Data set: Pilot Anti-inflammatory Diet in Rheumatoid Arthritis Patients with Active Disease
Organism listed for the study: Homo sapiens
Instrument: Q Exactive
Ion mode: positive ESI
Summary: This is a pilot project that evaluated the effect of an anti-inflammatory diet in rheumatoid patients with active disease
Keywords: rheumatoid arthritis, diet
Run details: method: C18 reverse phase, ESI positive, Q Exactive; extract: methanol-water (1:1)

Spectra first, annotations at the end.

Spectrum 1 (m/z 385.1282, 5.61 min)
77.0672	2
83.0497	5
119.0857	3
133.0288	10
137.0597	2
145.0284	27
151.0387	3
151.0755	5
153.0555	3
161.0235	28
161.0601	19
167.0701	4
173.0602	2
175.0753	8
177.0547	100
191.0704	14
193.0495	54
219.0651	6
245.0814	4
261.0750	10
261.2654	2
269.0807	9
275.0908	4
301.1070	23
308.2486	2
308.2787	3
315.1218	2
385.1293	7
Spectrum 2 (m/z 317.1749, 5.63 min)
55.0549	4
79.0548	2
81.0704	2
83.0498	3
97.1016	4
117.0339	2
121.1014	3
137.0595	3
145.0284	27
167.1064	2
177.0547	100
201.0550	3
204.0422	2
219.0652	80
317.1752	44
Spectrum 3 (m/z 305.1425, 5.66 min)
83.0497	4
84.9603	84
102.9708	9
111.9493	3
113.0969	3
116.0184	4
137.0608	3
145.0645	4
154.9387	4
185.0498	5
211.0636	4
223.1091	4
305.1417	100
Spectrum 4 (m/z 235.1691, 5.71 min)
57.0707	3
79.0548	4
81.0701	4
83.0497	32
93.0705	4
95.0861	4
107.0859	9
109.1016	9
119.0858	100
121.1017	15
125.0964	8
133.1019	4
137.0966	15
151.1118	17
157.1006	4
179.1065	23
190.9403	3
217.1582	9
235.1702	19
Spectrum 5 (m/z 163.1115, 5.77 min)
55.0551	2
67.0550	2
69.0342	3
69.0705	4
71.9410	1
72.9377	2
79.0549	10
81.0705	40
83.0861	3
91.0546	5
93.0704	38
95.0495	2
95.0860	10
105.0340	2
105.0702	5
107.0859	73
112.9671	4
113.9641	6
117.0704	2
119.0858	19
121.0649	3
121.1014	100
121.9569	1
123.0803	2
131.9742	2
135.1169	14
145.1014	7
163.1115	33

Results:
1 (385.1282): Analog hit: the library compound | COc1ccc(C=CC(=O)CC(=O)C=Cc2cccc(O)c2OC)cc1O | [M+H]+ | delta +15.9949 | +O. 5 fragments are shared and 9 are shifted. So [M+H]+ of C21H20O7. The link is tentative.
Peak formulas, by exact mass: 133.0288 = C8H5O2+ | 137.0597 = C8H9O2+ | 145.0284 = C9H5O2+ | 151.0387 = C8H7O3+ | 151.0755 = C9H11O2+ | 153.0555 = C8H9O3+ | 161.0235 = C9H5O3+ | 161.0601 = C10H9O2+ | 167.0701 = C9H11O3+ | 175.0753 = C11H11O2+ | 177.0547 = C10H9O3+ | 191.0704 = C11H11O3+ (C10H10O4 lost) | 193.0495 = C10H9O4+ (C11H12O3 lost) | 219.0651 = C12H11O4+ (C9H10O3 lost) | 245.0814 = C14H13O4+ (C7H8O3 lost) | 269.0807 = C16H13O4+ (C5H8O3 lost) | 275.0908 = C15H15O5+ (C6H6O2 lost) | 301.1070 = C17H17O5+ (C4H4O2 lost) | 385.1293 = C21H21O7+ (precursor)
2 (317.1749): The ion is C19H25O4+.
Peak formulas, by exact mass: 145.0284 = C9H5O2+ (C10H20O2 lost) | 177.0547 = C10H9O3+ (C9H16O lost) | 219.0652 = C12H11O4+ (C7H14 lost) | 317.1752 = C19H25O4+ (precursor)
Ranked candidates for C19H24O4 [M+H]+: COc1cc(C=CC(=O)CC(=O)C2(C)CCCCC2)ccc1O: 8% | CCCCC=CCC(=O)C=C(O)C=Cc1ccc(O)c(OC)c1 (in silico): 3% | other: 89%
3 (305.1425): Unknown.
4 (235.1691): The ion is C15H23O2+.
Peak formulas, by exact mass: 79.0548 = C6H7+ (C9H16O2 lost) | 81.0701 = C6H9+ (C9H14O2 lost) | 83.0497 = C5H7O+ (C10H16O lost) | 93.0705 = C7H9+ (C8H14O2 lost) | 95.0861 = C7H11+ (C8H12O2 lost) | 107.0859 = C8H11+ (C7H12O2 lost) | 109.1016 = C8H13+ (C7H10O2 lost) | 119.0858 = C9H11+ (C6H12O2 lost) | 121.1017 = C9H13+ (C6H10O2 lost) | 125.0964 = C8H13O+ (C7H10O lost) | 133.1019 = C10H13+ (C5H10O2 lost) | 137.0966 = C9H13O+ (C6H10O lost) | 151.1118 = C10H15O+ (C5H8O lost) | 179.1065 = C11H15O2+ (C4H8 lost) | 217.1582 = C15H21O+ (H2O lost) | 235.1702 = C15H23O2+ (precursor)
5 (163.1115): The ion is C11H15O+. Confidence 1.00.
Peak formulas, by exact mass: 79.0549 = C6H7+ (C5H8O lost) | 81.0705 = C6H9+ (C5H6O lost) | 91.0546 = C7H7+ (C4H8O lost) | 93.0704 = C7H9+ (C4H6O lost) | 95.0860 = C7H11+ (C4H4O lost) | 105.0702 = C8H9+ (C3H6O lost) | 107.0859 = C8H11+ (C3H4O lost) | 119.0858 = C9H11+ (C2H4O lost) | 121.1014 = C9H13+ (C2H2O lost) | 135.1169 = C10H15+ (CO lost) | 145.1014 = C11H13+ (H2O lost) | 163.1115 = C11H15O+ (precursor)
